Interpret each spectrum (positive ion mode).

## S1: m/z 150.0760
strong (>30%): 56.0501 [C3H6N+ loss of C2H6O4] 57.0342 [C3H5O+ loss of C2H7NO3] 93.0339 104.0709 [C4H10NO2+ loss of CH2O2] 111.0444 125.0598 132.0655 [C5H10NO3+ loss of H2O]
medium (5-30%): 86.0606 [C4H8NO+ loss of CH2O2 + H2O] 90.0555 [C3H8NO2+ loss of C2H4O2] 95.0859 107.0858 116.9663 122.0812 [C4H12NO3+ loss of CO] 131.9533
Assignment: C5H12NO4+; most likely C5H11NO4 as [M+H]+. No structure assigned. tR 904 s.

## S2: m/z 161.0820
strong (>30%): 68.0501 [C4H6N+ loss of C4H3N3] 79.0295 [C4H3N2+ loss of C4H6N2] 93.0451 [C5H5N2+ loss of C3H4N2] 96.0447 120.0558 [C6H6N3+ loss of C2H3N] 121.0644 [C6H7N3+•] 133.0648 139.9820 161.0818 [C8H9N4+ precursor]
medium (5-30%): 54.0346 [C3H4N+] 95.0609 [C5H7N2+ loss of C3H2N2] 105.0702 119.0607 [C7H7N2+ loss of CH2N2] 134.0705
Assignment: Composition C8H9N4+; not identified further. tR 904 s.

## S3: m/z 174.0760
strong (>30%): 56.0502 [C3H6N+] 57.0341 [C3H5O+] 146.0811 [C6H12NO3+ loss of CO] 148.0968 174.0756 [C7H12NO4+ precursor]
medium (5-30%): 57.0704 [C4H9+] 86.0607 [C4H8NO+ loss of C3H4O3] 88.0219 88.0395 [C3H6NO2+ loss of C4H6O2] 89.9641 104.0709 [C4H10NO2+ loss of C3H2O2] 128.0710 [C6H10NO2+ loss of CH2O2] 132.0653 [C5H10NO3+ loss of C2H2O] 132.0799
Assignment: Composition C7H12NO4+; not identified further. tR 905 s.
Candidates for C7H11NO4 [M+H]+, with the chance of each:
2-(2-oxobutanoylamino)propanoic acid, CCC(=O)C(=O)NC(C)C(=O)O 0.19
not listed 0.81

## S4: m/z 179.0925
strong (>30%): 95.0607 [C5H7N2+ loss of C3H4N2O] 137.0821 [C6H9N4+ loss of C2H2O]
medium (5-30%): 68.0501 [C4H6N+] 120.0558 [C6H6N3+ loss of C2H5NO] 138.0865 179.0921 [C8H11N4O+ precursor]
weak (<5%): 110.0714 116.9664 121.1013 139.9822
Assignment: Composition C8H11N4O+; not identified further. tR 907 s.

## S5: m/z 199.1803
strong (>30%): 74.0970 [C4H12N+]
medium (5-30%): 57.0342 [C3H5O+] 57.0705 [C4H9+] 69.0703 [C5H9+] 72.0448 [C3H6NO+] 81.0451 [C4H5N2+] 83.0861 [C6H11+] 98.0714 100.0760 [C5H10NO+ loss of C6H13N] 126.0159 152.0319 161.0819 194.9430 199.1807 [C11H23N2O+ precursor]
Assignment: C11H23N2O+; most likely C11H22N2O as [M+H]+. No structure assigned. Likely class: Organic carbonic acids and derivatives. tR 907 s.
Candidates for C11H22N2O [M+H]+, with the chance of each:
3-cyclohexyl-1,1-diethylurea, CCN(CC)C(=O)NC1CCCCC1 0.29
not listed 0.71

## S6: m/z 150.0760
strong (>30%): 56.0501 [C3H6N+ loss of C2H6O4] 57.0341 [C3H5O+ loss of C2H7NO3] 93.0338 104.0709 [C4H10NO2+ loss of CH2O2] 111.0442 125.0597 132.0655 [C5H10NO3+ loss of H2O]
medium (5-30%): 80.9454 81.0703 86.0605 [C4H8NO+ loss of CH2O2 + H2O] 107.0858 116.9663 122.0813 [C4H12NO3+ loss of CO] 131.9533
Assignment: C5H12NO4+; most likely C5H11NO4 as [M+H]+. No structure assigned. tR 909 s.

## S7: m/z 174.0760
strong (>30%): 56.0501 [C3H6N+] 57.0342 [C3H5O+] 146.0813 [C6H12NO3+ loss of CO] 148.0967 174.0760 [C7H12NO4+ precursor]
medium (5-30%): 57.0705 [C4H9+] 86.0606 [C4H8NO+ loss of C3H4O3] 88.0220 89.9641 104.0709 [C4H10NO2+ loss of C3H2O2] 117.9589 128.0709 [C6H10NO2+ loss of CH2O2] 132.0659 [C5H10NO3+ loss of C2H2O] 132.0802
Assignment: Composition C7H12NO4+; not identified further. tR 911 s.
Candidates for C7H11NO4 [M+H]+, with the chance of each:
2-(2-oxobutanoylamino)propanoic acid, CCC(=O)C(=O)NC(C)C(=O)O 0.19
not listed 0.81

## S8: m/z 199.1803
strong (>30%): 74.0969 [C4H12N+]
medium (5-30%): 55.0548 [C4H7+] 57.0341 [C3H5O+] 57.0704 [C4H9+] 72.0447 [C3H6NO+] 83.0861 [C6H11+] 98.0597 [C5H8NO+] 98.0715 100.0760 [C5H10NO+ loss of C6H13N] 152.0319 161.0818 164.0314 194.9432 199.1807 [C11H23N2O+ precursor]
Assignment: C11H23N2O+; most likely C11H22N2O as [M+H]+. No structure assigned. Likely class: Organic carbonic acids and derivatives. tR 912 s.
Candidates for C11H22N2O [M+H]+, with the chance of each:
3-cyclohexyl-1,1-diethylurea, CCN(CC)C(=O)NC1CCCCC1 0.29
not listed 0.71

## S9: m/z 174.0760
strong (>30%): 57.0341 [C3H5O+] 57.0705 [C4H9+] 146.0809 [C6H12NO3+ loss of CO] 148.0966 174.0761 [C7H12NO4+ precursor]
medium (5-30%): 56.0501 [C3H6N+] 86.0602 [C4H8NO+ loss of C3H4O3] 89.9640 104.0709 [C4H10NO2+ loss of C3H2O2] 117.9588 128.0707 [C6H10NO2+ loss of CH2O2] 132.0654 [C5H10NO3+ loss of C2H2O] 132.0798 135.9690
Assignment: Composition C7H12NO4+; not identified further. tR 916 s.
Candidates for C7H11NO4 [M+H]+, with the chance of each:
2-(2-oxobutanoylamino)propanoic acid, CCC(=O)C(=O)NC(C)C(=O)O 0.19
not listed 0.81

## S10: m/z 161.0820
strong (>30%): 68.0501 [C4H6N+ loss of C4H3N3] 93.0452 [C5H5N2+ loss of C3H4N2] 105.0701 120.0558 [C6H6N3+ loss of C2H3N] 121.0647 133.0648 161.0817 [C8H9N4+ precursor]
medium (5-30%): 79.0297 [C4H3N2+ loss of C4H6N2] 96.0449 104.0712 105.0339 119.0604 [C7H7N2+ loss of CH2N2] 134.0702 134.0811
Assignment: Composition C8H9N4+; not identified further. tR 917 s.

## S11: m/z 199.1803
strong (>30%): 74.0970 [C4H12N+]
medium (5-30%): 55.0548 [C4H7+] 57.0341 [C3H5O+] 69.0702 [C5H9+] 72.0449 [C3H6NO+] 83.0859 [C6H11+] 100.0760 [C5H10NO+ loss of C6H13N] 126.0158 152.0316 161.0817 164.0312 199.1809 [C11H23N2O+ precursor]
weak (<5%): 67.0547 [C5H7+] 69.0339 [C4H5O+]
Assignment: C11H23N2O+; most likely C11H22N2O as [M+H]+. No structure assigned. Likely class: Organic carbonic acids and derivatives. tR 918 s.
Candidates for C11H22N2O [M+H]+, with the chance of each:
3-cyclohexyl-1,1-diethylurea, CCN(CC)C(=O)NC1CCCCC1 0.30
not listed 0.70

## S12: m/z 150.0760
strong (>30%): 56.0501 [C3H6N+ loss of C2H6O4] 57.0342 [C3H5O+ loss of C2H7NO3] 90.0554 [C3H8NO2+ loss of C2H4O2] 104.0708 [C4H10NO2+ loss of CH2O2] 111.0442 132.0655 [C5H10NO3+ loss of H2O]
medium (5-30%): 73.0527 81.0704 86.0604 [C4H8NO+ loss of CH2O2 + H2O] 93.0338 95.0861 107.0857 122.0812 [C4H12NO3+ loss of CO] 125.0598
Assignment: Composition C5H12NO4+; not identified further. tR 921 s.

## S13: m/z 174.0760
strong (>30%): 56.0502 [C3H6N+] 57.0342 [C3H5O+] 146.0810 [C6H12NO3+ loss of CO] 148.0968 174.0765 [C7H12NO4+ precursor]
medium (5-30%): 59.0497 [C3H7O+] 86.0601 [C4H8NO+ loss of C3H4O3] 88.0220 104.0708 [C4H10NO2+ loss of C3H2O2] 128.0708 [C6H10NO2+ loss of CH2O2] 131.0849 132.0657 [C5H10NO3+ loss of C2H2O] 132.0800 158.0808
Assignment: Composition C7H12NO4+; not identified further. tR 921 s.
Candidates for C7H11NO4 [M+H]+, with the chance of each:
2-(2-oxobutanoylamino)propanoic acid, CCC(=O)C(=O)NC(C)C(=O)O 0.19
not listed 0.81

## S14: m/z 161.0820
strong (>30%): 68.0501 [C4H6N+ loss of C4H3N3] 93.0451 [C5H5N2+ loss of C3H4N2] 120.0558 [C6H6N3+ loss of C2H3N] 121.0645 [C6H7N3+•] 133.0647 161.0818 [C8H9N4+ precursor]
medium (5-30%): 54.0345 [C3H4N+] 79.0296 [C4H3N2+ loss of C4H6N2] 95.0606 [C5H7N2+ loss of C3H2N2] 96.0448 105.0338 105.0702 119.0605 [C7H7N2+ loss of CH2N2] 134.0707
Assignment: Composition C8H9N4+; not identified further. tR 922 s.

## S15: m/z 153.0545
strong (>30%): 57.0453 65.0392 [C5H5+ loss of C3H4O3] 81.0703 [C6H9+ loss of C2O3] 93.0339 [C6H5O+ loss of C2H4O2] 95.0858 107.0605 107.0859 109.1014 111.0443 [C6H7O2+ loss of C2H2O] 125.0597 [C7H9O2+ loss of CO] 153.0543 [C8H9O3+ precursor]
medium (5-30%): 67.0548 [C5H7+ loss of C3H2O3] 97.0649 [C6H9O+ loss of C2O2] 109.0651 [C7H9O+ loss of CO2]
Assignment: Composition C8H9O3+; not identified further. tR 923 s.
Candidates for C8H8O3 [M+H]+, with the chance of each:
Tetrahydrophthalic anhydride, O=C1OC(=O)C2CC=CCC12 0.07
3,4-dioxatricyclo[5.2.1.02,6]dec-8-en-5-one, O=C1OOC2C3C=CC(C3)C12 0.05
7-methylidene-3,9-dioxatricyclo[4.3.0.02,4]nonan-8-one, C=C1C(=O)OC2C1CC1OC12 0.03
not listed 0.85

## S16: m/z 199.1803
strong (>30%): 74.0970 [C4H12N+]
medium (5-30%): 57.0341 [C3H5O+] 57.0706 [C4H9+] 69.0340 [C4H5O+] 69.0706 [C5H9+] 72.0450 [C3H6NO+] 83.0861 [C6H11+] 100.0760 [C5H10NO+ loss of C6H13N] 126.0162 152.0320 199.1801 [C11H23N2O+ precursor]
weak (<5%): 55.0550 [C4H7+] 75.1002 164.0316
Assignment: C11H23N2O+; most likely C11H22N2O as [M+H]+. No structure assigned. tR 923 s.
Candidates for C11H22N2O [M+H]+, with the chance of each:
3-cyclohexyl-1,1-diethylurea, CCN(CC)C(=O)NC1CCCCC1 0.30
not listed 0.70

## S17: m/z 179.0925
strong (>30%): 95.0607 [C5H7N2+ loss of C3H4N2O] 137.0822 [C6H9N4+ loss of C2H2O]
medium (5-30%): 68.0503 [C4H6N+] 79.0547 [C6H7+] 81.0703 [C6H9+ loss of C2H2N4O] 93.0699 95.0860 107.0858 119.0857 120.0558 [C6H6N3+ loss of C2H5NO] 121.1014 135.0802 147.0433 161.0960
Assignment: Tentative composition C8H11N4O+. tR 923 s.

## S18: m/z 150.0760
strong (>30%): 90.0554 [C3H8NO2+ loss of C2H4O2] 132.0655 [C5H10NO3+ loss of H2O]
medium (5-30%): 56.0502 [C3H6N+ loss of C2H6O4] 57.0341 [C3H5O+ loss of C2H7NO3] 73.0527 86.0605 [C4H8NO+ loss of CH2O2 + H2O] 93.0338 95.0859 104.0709 [C4H10NO2+ loss of CH2O2] 107.0858 111.0443 120.0655 [C4H10NO3+ loss of CH2O] 122.0814 [C4H12NO3+ loss of CO] 125.0599
Assignment: Composition C5H12NO4+; not identified further. tR 926 s.

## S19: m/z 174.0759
strong (>30%): 57.0342 [C3H5O+] 104.0709 [C4H10NO2+ loss of C3H2O2] 146.0813 [C6H12NO3+ loss of CO] 148.0969 174.0761 [C7H12NO4+ precursor]
medium (5-30%): 56.0502 [C3H6N+] 59.0500 [C3H7O+] 86.0603 [C4H8NO+ loss of C3H4O3] 88.0220 119.0858 128.0708 [C6H10NO2+ loss of CH2O2] 132.0658 [C5H10NO3+ loss of C2H2O] 132.0799 158.0806
Assignment: Composition C7H12NO4+; not identified further. tR 927 s.
Candidates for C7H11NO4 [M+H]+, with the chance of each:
2-(2-oxobutanoylamino)propanoic acid, CCC(=O)C(=O)NC(C)C(=O)O 0.19
not listed 0.81

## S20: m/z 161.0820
strong (>30%): 68.0501 [C4H6N+ loss of C4H3N3] 93.0451 [C5H5N2+ loss of C3H4N2] 104.0708 105.0701 120.0557 [C6H6N3+ loss of C2H3N] 121.0643 [C6H7N3+•] 133.0647 161.0816 [C8H9N4+ precursor]
medium (5-30%): 79.0295 [C4H3N2+ loss of C4H6N2] 96.0448 105.0338 119.0857 134.0701 134.0805
Assignment: Composition C8H9N4+; not identified further. tR 927 s.

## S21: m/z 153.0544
strong (>30%): 57.0454 65.0392 [C5H5+ loss of C3H4O3] 67.0550 [C5H7+ loss of C3H2O3] 81.0705 [C6H9+ loss of C2O3] 93.0339 [C6H5O+ loss of C2H4O2] 107.0607 107.0859 109.1016 111.0443 [C6H7O2+ loss of C2H2O] 125.0600 [C7H9O2+ loss of CO] 153.0546 [C8H9O3+ precursor]
medium (5-30%): 95.0495 [C6H7O+ loss of C2H2O2] 95.0859 97.0651 [C6H9O+ loss of C2O2]
Assignment: Composition C8H9O3+; not identified further. tR 928 s.

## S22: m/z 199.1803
strong (>30%): 74.0970 [C4H12N+]
medium (5-30%): 55.0548 [C4H7+] 57.0341 [C3H5O+] 57.0705 [C4H9+] 69.0703 [C5H9+] 72.0449 [C3H6NO+] 83.0859 [C6H11+] 100.0761 [C5H10NO+ loss of C6H13N] 126.0158 152.0317 164.0311 199.1804 [C11H23N2O+ precursor]
weak (<5%): 75.1003 145.1004
Assignment: C11H23N2O+; most likely C11H22N2O as [M+H]+. No structure assigned. Likely class: Organic carbonic acids and derivatives. tR 929 s.
Candidates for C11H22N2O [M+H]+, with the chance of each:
3-cyclohexyl-1,1-diethylurea, CCN(CC)C(=O)NC1CCCCC1 0.30
not listed 0.70

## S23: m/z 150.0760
strong (>30%): 90.0554 [C3H8NO2+ loss of C2H4O2] 132.0656 [C5H10NO3+ loss of H2O]
medium (5-30%): 56.0502 [C3H6N+ loss of C2H6O4] 57.0342 [C3H5O+ loss of C2H7NO3] 73.0528 86.0606 [C4H8NO+ loss of CH2O2 + H2O] 93.0339 95.0860 104.0709 [C4H10NO2+ loss of CH2O2] 107.0859 111.0443 120.0657 [C4H10NO3+ loss of CH2O] 122.0814 [C4H12NO3+ loss of CO] 125.0600
Assignment: C5H12NO4+; most likely C5H11NO4 as [M+H]+. No structure assigned. tR 931 s.

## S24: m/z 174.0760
strong (>30%): 56.0502 [C3H6N+] 57.0342 [C3H5O+] 104.0707 [C4H10NO2+ loss of C3H2O2] 146.0809 [C6H12NO3+ loss of CO] 148.0969 174.0760 [C7H12NO4+ precursor]
medium (5-30%): 59.0498 [C3H7O+] 86.0602 [C4H8NO+ loss of C3H4O3] 87.0445 [C4H7O2+ loss of C3H5NO2] 88.0221 128.0708 [C6H10NO2+ loss of CH2O2] 132.0656 [C5H10NO3+ loss of C2H2O] 132.0802 158.0809
Assignment: Composition C7H12NO4+; not identified further. tR 932 s.
Candidates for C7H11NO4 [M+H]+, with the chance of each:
2-(2-oxobutanoylamino)propanoic acid, CCC(=O)C(=O)NC(C)C(=O)O 0.19
not listed 0.81

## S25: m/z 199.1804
strong (>30%): 74.0970 [C4H12N+]
medium (5-30%): 57.0342 [C3H5O+] 69.0705 [C5H9+] 72.0449 [C3H6NO+] 83.0860 [C6H11+] 100.0760 [C5H10NO+ loss of C6H13N] 152.0317 199.1811 [C11H23N2O+ precursor]
weak (<5%): 55.0549 [C4H7+] 75.1001 81.0451 126.0163 164.0311
Assignment: C11H23N2O+; most likely C11H22N2O as [M+H]+. No structure assigned. Likely class: Organic carbonic acids and derivatives. tR 934 s.
Candidates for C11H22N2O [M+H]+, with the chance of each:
3-cyclohexyl-1,1-diethylurea, CCN(CC)C(=O)NC1CCCCC1 0.30
not listed 0.70

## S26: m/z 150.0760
strong (>30%): 90.0554 [C3H8NO2+ loss of C2H4O2] 132.0655 [C5H10NO3+ loss of H2O]
medium (5-30%): 56.0502 [C3H6N+ loss of C2H6O4] 57.0342 [C3H5O+ loss of C2H7NO3] 60.0451 [C2H6NO+ loss of C3H6O3] 73.0528 86.0605 [C4H8NO+ loss of CH2O2 + H2O] 93.0339 104.0709 [C4H10NO2+ loss of CH2O2] 107.0859 111.0444 120.0658 [C4H10NO3+ loss of CH2O] 122.0815 [C4H12NO3+ loss of CO] 125.0601
Assignment: C5H12NO4+; most likely C5H11NO4 as [M+H]+. No structure assigned. tR 937 s.

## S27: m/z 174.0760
strong (>30%): 57.0341 [C3H5O+] 146.0811 [C6H12NO3+ loss of CO] 148.0968 174.0761 [C7H12NO4+ precursor]
medium (5-30%): 56.0501 [C3H6N+] 59.0497 [C3H7O+] 88.0219 104.0709 [C4H10NO2+ loss of C3H2O2] 119.0856 128.0709 [C6H10NO2+ loss of CH2O2] 131.0852 132.0654 [C5H10NO3+ loss of C2H2O] 132.0797 158.0810
Assignment: Composition C7H12NO4+; not identified further. tR 938 s.
Candidates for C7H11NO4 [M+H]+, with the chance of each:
2-(2-oxobutanoylamino)propanoic acid, CCC(=O)C(=O)NC(C)C(=O)O 0.19
not listed 0.81

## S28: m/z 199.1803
strong (>30%): 74.0970 [C4H12N+]
medium (5-30%): 55.0548 [C4H7+] 57.0342 [C3H5O+] 69.0705 [C5H9+] 72.0450 [C3H6NO+] 83.0860 [C6H11+] 100.0761 [C5H10NO+ loss of C6H13N] 126.0163 152.0309 164.0321 199.1799 [C11H23N2O+ precursor]
weak (<5%): 57.0707 [C4H9+] 75.1003 145.1017
Assignment: C11H23N2O+; most likely C11H22N2O as [M+H]+. No structure assigned. Likely class: Organic carbonic acids and derivatives. tR 940 s.
Candidates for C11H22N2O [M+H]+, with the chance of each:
3-cyclohexyl-1,1-diethylurea, CCN(CC)C(=O)NC1CCCCC1 0.30
not listed 0.70

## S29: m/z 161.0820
strong (>30%): 68.0501 [C4H6N+ loss of C4H3N3] 93.0452 [C5H5N2+ loss of C3H4N2] 96.0448 120.0558 [C6H6N3+ loss of C2H3N] 121.0643 [C6H7N3+•] 133.0648 161.0820 [C8H9N4+ precursor]
medium (5-30%): 54.0346 [C3H4N+] 69.0454 [C3H5N2+ loss of C5H4N2] 79.0296 [C4H3N2+ loss of C4H6N2] 95.0608 [C5H7N2+ loss of C3H2N2] 105.0701 119.0606 [C7H7N2+ loss of CH2N2] 134.0708 [C7H8N3+ loss of HCN]
Assignment: Composition C8H9N4+; not identified further. tR 943 s.

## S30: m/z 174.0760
strong (>30%): 56.0502 [C3H6N+] 57.0342 [C3H5O+] 88.0219 146.0812 [C6H12NO3+ loss of CO] 148.0967 174.0762 [C7H12NO4+ precursor]
medium (5-30%): 59.0498 [C3H7O+] 104.0709 [C4H10NO2+ loss of C3H2O2] 119.0856 128.0707 [C6H10NO2+ loss of CH2O2] 131.0858 132.0657 [C5H10NO3+ loss of C2H2O] 132.0796 158.0810
Assignment: Composition C7H12NO4+; not identified further. tR 943 s.
Candidates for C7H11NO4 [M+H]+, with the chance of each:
2-(2-oxobutanoylamino)propanoic acid, CCC(=O)C(=O)NC(C)C(=O)O 0.19
not listed 0.81

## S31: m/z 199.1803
strong (>30%): 74.0970 [C4H12N+]
medium (5-30%): 55.0550 [C4H7+] 57.0342 [C3H5O+] 57.0705 [C4H9+] 72.0450 [C3H6NO+] 81.0451 [C4H5N2+] 83.0862 [C6H11+] 98.0717 100.0761 [C5H10NO+ loss of C6H13N] 152.0315 161.0825 199.1799 [C11H23N2O+ precursor]
weak (<5%): 75.1002 126.0163
Assignment: C11H23N2O+; most likely C11H22N2O as [M+H]+. No structure assigned. tR 946 s.
Candidates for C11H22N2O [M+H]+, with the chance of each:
3-cyclohexyl-1,1-diethylurea, CCN(CC)C(=O)NC1CCCCC1 0.30
not listed 0.70

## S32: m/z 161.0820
strong (>30%): 68.0501 [C4H6N+ loss of C4H3N3] 93.0452 [C5H5N2+ loss of C3H4N2] 96.0449 120.0558 [C6H6N3+ loss of C2H3N] 121.0645 [C6H7N3+•] 161.0824 [C8H9N4+ precursor]
medium (5-30%): 54.0345 [C3H4N+] 67.0297 [C3H3N2+ loss of C5H6N2] 69.0454 [C3H5N2+ loss of C5H4N2] 79.0297 [C4H3N2+ loss of C4H6N2] 95.0608 [C5H7N2+ loss of C3H2N2] 119.0605 [C7H7N2+ loss of CH2N2] 133.0649 134.0713 [C7H8N3+ loss of HCN]
Assignment: Composition C8H9N4+; not identified further. tR 949 s.

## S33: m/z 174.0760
strong (>30%): 56.0502 [C3H6N+] 57.0342 [C3H5O+] 88.0219 104.0709 [C4H10NO2+ loss of C3H2O2] 146.0810 [C6H12NO3+ loss of CO] 148.0968 174.0764 [C7H12NO4+ precursor]
medium (5-30%): 59.0498 [C3H7O+] 128.0704 [C6H10NO2+ loss of CH2O2] 131.0852 132.0655 [C5H10NO3+ loss of C2H2O] 132.0801 149.0230 158.0806
Assignment: Composition C7H12NO4+; not identified further. tR 949 s.
Candidates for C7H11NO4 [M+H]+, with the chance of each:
2-(2-oxobutanoylamino)propanoic acid, CCC(=O)C(=O)NC(C)C(=O)O 0.19
not listed 0.81

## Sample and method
Source given for the study: environmental samples
Instrument: Q Exactive HF
Preparation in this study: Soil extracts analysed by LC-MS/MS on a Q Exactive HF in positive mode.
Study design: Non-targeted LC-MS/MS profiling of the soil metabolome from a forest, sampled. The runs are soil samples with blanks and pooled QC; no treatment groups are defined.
This injection: material: forest soil; setting: forest; method: positive mode LC-MS/MS, Q Exactive HF
Study: Tuebingen Forest Soil Meta-Metabolome
Tags: Soil, Meta-Metabolome
MassIVE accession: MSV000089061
